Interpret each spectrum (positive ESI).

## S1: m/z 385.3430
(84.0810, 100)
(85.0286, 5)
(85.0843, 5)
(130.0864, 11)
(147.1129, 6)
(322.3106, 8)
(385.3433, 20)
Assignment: C22H45N2O3+; most likely C22H44N2O3 as [M+H]+. No structure assigned. Class: Carboxylic acids and derivatives. Elutes at 4.0 min.
Structure candidates for C22H44N2O3 [M+H]+, most likely first: 2-amino-6-(hexadecanoylamino)hexanoic acid, CCCCCCCCCCCCCCCC(=O)NCCCCC(N)C(=O)O 18%; Lys-C16:0, CCCCCCCCCCCCCCCC(=O)NC(CCCCN)C(=O)O 12%; none of these 70%

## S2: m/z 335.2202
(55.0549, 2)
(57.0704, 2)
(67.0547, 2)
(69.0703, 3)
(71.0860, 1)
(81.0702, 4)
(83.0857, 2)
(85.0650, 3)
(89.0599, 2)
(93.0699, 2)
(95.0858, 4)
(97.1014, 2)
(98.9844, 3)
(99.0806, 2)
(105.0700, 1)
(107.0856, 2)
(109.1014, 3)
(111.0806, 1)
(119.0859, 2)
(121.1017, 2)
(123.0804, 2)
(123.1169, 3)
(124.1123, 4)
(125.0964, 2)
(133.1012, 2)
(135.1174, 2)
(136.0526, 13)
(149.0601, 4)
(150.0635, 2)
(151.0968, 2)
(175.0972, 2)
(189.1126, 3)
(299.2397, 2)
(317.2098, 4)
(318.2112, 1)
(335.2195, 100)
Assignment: Fragments: 317.2098 C18H30NaO3+, 149.0601 C9H9O2+, 95.0858 C7H11+, 81.0702 C6H9+. C18H32NaO4+; most likely C18H32O4 as [M+Na]+. No structure assigned. Elutes at 3.6 min.

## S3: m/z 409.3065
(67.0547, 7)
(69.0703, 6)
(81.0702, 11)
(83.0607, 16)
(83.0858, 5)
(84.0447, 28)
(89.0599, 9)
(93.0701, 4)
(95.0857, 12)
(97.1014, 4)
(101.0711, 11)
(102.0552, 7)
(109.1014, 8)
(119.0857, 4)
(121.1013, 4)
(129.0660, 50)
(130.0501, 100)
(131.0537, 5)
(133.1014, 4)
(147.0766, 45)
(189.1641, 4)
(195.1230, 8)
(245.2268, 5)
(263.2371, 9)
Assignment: C23H41N2O4+; most likely C23H40N2O4 as [M+H]+. No structure assigned. Class: Carboxylic acids and derivatives. Elutes at 3.6 min.

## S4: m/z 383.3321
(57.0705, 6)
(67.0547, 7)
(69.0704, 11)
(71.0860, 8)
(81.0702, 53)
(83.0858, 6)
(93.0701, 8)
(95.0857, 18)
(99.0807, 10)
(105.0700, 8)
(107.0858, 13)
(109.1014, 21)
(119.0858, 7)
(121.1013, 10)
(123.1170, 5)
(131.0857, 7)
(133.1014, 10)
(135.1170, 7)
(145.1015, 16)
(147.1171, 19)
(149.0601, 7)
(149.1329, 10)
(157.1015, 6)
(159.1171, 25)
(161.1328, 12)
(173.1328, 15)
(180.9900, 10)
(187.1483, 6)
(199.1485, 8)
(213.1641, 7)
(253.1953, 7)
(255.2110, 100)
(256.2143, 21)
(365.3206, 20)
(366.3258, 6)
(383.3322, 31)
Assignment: Ion formula C27H43O+; adduct and structure open. Class: Steroids and steroid derivatives. Elutes at 3.6 min.

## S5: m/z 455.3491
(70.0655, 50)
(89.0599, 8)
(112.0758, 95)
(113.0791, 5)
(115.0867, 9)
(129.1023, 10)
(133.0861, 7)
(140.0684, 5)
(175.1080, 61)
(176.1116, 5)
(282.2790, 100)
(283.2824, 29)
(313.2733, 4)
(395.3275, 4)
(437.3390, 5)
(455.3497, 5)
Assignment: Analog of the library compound (CCCCCCCCCCCCCCCC(=O)NCCCC(NC(C)=O)C(=O)O); mass difference +42.0106, +C2H2O. Likely C25H46N2O5, observed as [M+H]+. Treat the relationship as a lead only. Elutes at 4.0 min.

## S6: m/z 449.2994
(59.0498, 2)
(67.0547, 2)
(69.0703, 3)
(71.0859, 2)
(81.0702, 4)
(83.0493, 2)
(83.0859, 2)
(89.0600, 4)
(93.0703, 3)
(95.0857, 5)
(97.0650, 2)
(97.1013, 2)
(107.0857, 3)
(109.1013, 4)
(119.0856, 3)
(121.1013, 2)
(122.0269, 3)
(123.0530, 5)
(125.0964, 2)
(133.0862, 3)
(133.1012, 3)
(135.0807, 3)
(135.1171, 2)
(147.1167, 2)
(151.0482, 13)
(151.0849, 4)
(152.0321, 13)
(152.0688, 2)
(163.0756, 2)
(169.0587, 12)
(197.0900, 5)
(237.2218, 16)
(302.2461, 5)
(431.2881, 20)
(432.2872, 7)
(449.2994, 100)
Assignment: C23H42N2NaO5+; most likely C23H42N2O5 as [M+Na]+. No structure assigned. Class: Carboxylic acids and derivatives. Elutes at 3.6 min.

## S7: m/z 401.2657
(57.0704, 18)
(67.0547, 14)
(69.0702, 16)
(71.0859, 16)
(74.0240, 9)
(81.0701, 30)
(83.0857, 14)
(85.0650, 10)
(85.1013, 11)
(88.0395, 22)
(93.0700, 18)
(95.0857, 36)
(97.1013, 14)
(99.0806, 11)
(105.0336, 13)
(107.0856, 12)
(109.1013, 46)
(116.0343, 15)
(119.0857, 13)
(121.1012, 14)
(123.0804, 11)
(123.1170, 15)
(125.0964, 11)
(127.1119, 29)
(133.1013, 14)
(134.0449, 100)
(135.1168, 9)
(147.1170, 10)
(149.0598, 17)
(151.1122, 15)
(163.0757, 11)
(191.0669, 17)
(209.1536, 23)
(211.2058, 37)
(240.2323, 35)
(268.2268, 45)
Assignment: Peaks explained: 268.2268 C16H30NO2+, 240.2323 C15H30NO+, 211.2058 C14H27O+, 134.0449 C4H8NO4+, 109.1013 C8H13+, 95.0857 C7H11+. C20H37N2O6+; most likely C20H36N2O6 as [M+H]+. No structure assigned. Class: Carboxylic acids and derivatives. Elutes at 4.0 min.
Structure candidates for C20H36N2O6 [M+H]+, most likely first: CCCCCCCCCCCCCC(=O)NCC(=O)NC(CC(=O)O)C(=O)O (in silico) 12%; CCCCCCCCCCCCCC(=O)NC(CC(=O)O)C(=O)NCC(=O)O (in silico) 3%; none of these 85%

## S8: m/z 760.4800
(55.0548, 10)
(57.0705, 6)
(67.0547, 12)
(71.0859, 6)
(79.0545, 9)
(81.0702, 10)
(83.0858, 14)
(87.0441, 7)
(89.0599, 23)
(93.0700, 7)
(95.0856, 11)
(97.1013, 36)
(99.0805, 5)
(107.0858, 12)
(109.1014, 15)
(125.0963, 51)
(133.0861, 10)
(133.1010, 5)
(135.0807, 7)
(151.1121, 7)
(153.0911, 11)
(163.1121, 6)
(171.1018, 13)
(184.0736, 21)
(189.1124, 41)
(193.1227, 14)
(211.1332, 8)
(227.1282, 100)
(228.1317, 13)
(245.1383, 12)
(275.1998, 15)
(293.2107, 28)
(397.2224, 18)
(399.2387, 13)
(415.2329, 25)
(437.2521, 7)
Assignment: C39H70NO13+; most likely C39H66O13 as [M+NH4]+. No structure assigned. Elutes at 4.0 min.

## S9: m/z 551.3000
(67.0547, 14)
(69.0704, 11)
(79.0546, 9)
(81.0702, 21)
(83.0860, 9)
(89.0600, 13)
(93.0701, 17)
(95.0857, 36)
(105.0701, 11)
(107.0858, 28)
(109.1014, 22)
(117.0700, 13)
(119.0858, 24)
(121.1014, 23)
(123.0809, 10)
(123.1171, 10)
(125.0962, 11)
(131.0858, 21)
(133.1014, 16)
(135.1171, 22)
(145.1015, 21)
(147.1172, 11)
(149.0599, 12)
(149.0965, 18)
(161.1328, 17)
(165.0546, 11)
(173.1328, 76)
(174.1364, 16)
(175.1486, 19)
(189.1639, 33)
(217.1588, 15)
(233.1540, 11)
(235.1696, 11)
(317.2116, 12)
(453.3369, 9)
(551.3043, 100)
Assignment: C30H47O7S+; most likely C30H46O7S as [M+H]+. No structure assigned. Class: Prenol lipids. Elutes at 3.6 min.
Structure candidates for C30H46O7S [M+H]+, most likely first: CC1(C(=O)O)CCC2(C)CCC3(C)C(=CC(=O)C4C5(C)CCC(OS(=O)(=O)O)C(C)(C)C5CCC43C)C2C1 (in silico) 19%; none of these 81%

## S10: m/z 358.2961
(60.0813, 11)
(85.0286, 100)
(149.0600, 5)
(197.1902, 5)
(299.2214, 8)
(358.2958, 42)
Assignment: Level 3: CAR 13:0 | C20H39NO4 | [M+H]+. Branching and the place of the chain on the backbone are not determined. Elutes at 3.7 min.

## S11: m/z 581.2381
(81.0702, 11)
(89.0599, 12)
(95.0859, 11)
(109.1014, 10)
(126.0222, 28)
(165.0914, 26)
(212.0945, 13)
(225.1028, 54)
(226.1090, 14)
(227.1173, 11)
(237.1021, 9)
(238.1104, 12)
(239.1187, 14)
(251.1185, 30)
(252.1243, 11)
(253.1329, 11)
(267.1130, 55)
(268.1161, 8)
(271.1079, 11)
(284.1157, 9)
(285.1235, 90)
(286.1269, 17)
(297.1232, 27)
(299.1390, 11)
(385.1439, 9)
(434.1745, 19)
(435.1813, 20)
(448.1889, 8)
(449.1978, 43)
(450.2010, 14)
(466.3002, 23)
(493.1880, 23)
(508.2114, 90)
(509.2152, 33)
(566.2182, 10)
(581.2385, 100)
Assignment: Ion formula C33H33N4O6+; adduct and structure open. Class: Tetrapyrroles and derivatives. Elutes at 3.6 min.

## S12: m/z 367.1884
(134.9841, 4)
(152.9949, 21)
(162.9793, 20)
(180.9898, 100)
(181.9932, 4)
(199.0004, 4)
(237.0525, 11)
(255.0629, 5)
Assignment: Assigned ions: 255.0629 C8H16O7P+, 237.0525 C8H14O6P+, 199.0004 C4H8O7P+, 180.9898 C4H6O6P+, 162.9793 C4H4O5P+, 152.9949 C3H6O5P+. C16H32O7P+; most likely C16H31O7P as [M+H]+. No structure assigned. Class: Organic phosphonic acids and derivatives. Elutes at 3.7 min.
Structure candidates for C16H31O7P [M+H]+, most likely first: CCCCOC(=O)CC(C(=O)O)P(=O)(OCCCC)OCCCC (in silico) 7%; CCCCOC(=O)CC(C(=O)OCCCC)P(=O)(OCC)OCC (in silico) 5%; none of these 88%

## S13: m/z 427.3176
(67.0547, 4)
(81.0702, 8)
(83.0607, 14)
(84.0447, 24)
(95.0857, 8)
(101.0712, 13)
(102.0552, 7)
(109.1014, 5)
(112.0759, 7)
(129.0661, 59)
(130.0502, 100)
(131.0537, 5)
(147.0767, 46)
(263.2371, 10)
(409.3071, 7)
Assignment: C23H43N2O5+; most likely C23H42N2O5 as [M+H]+. No structure assigned. Class: Carboxylic acids and derivatives. Elutes at 3.6 min.

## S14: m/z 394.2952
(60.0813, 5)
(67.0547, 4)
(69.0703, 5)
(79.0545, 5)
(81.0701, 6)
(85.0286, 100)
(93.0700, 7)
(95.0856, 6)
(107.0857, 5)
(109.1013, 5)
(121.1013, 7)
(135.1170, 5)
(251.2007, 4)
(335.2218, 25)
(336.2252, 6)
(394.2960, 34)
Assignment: Fragments are those of a acylcarnitine. Mass fits CAR 16:3, C23H39NO4, as [M+H]+. The chain is known only by its carbons and double bonds. Elutes at 3.9 min.

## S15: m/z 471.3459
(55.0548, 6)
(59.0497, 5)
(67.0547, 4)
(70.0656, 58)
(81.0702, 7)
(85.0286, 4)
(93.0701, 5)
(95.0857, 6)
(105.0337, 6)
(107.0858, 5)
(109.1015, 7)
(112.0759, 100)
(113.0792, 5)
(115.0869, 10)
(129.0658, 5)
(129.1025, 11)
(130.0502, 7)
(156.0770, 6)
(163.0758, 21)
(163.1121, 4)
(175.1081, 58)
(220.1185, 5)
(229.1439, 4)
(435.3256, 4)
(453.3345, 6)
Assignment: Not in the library, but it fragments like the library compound (CCCCCCCCCCCCCCCC(=O)NCCCC(NC(C)=O)C(=O)O) offset by +58.0055 = +C2H2O2. That gives C25H46N2O6 ([M+H]+). The link is tentative. Elutes at 3.6 min.

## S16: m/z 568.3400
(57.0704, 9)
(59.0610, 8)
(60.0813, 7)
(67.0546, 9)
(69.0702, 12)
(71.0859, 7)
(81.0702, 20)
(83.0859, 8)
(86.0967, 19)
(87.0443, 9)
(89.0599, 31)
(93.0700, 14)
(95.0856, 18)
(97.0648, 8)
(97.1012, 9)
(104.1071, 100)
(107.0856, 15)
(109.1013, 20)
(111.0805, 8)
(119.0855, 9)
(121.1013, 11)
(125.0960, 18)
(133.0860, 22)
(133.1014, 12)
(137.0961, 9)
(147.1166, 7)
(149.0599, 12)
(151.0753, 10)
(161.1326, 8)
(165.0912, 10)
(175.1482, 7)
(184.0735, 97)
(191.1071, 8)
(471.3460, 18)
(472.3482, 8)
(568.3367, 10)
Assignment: Level 3: LPC 22:6 | C30H50NO7P | [M+H]+. Double-bond position and branching are not determined. Elutes at 4.0 min.

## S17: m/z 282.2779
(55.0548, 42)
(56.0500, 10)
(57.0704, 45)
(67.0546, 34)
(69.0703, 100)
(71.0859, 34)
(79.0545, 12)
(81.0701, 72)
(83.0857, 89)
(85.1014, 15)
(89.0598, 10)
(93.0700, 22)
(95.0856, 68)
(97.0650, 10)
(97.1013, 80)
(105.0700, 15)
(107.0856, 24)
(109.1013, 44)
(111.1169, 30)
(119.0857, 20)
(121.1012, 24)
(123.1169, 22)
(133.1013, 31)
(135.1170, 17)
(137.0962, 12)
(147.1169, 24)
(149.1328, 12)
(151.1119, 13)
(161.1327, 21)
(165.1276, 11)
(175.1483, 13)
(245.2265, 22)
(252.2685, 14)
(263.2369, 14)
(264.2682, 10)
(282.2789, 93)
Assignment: Ion formula C18H36NO+; adduct and structure open. Elutes at 3.8 min.

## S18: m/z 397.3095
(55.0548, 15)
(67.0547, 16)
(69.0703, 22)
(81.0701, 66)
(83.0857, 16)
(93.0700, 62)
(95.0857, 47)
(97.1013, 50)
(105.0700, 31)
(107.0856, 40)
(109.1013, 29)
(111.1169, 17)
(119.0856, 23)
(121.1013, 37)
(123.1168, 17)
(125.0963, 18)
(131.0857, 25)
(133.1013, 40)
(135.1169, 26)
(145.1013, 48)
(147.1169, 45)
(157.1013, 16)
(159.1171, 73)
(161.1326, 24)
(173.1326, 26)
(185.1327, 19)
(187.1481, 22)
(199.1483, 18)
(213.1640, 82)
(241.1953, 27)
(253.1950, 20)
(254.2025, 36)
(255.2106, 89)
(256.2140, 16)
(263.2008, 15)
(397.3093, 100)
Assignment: Main product ions: 255.2106 C19H27+, 213.1640 C16H21+, 159.1171 C12H15+, 97.1013 C7H13+, 93.0700 C7H9+, 81.0701 C6H9+. Ion formula C27H41O2+; adduct and structure open. Class: Steroids and steroid derivatives. Elutes at 3.7 min.

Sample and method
Organism or sample type: Homo sapiens
MS platform: Q Exactive
Study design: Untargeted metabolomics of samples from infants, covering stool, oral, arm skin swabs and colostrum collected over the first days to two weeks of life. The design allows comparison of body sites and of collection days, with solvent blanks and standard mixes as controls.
Extract: ethanol-water (9:1)
Method: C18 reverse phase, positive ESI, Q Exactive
Material: feces
Time: day 5
Keywords: SEED, untargeted metabolomics, fecal
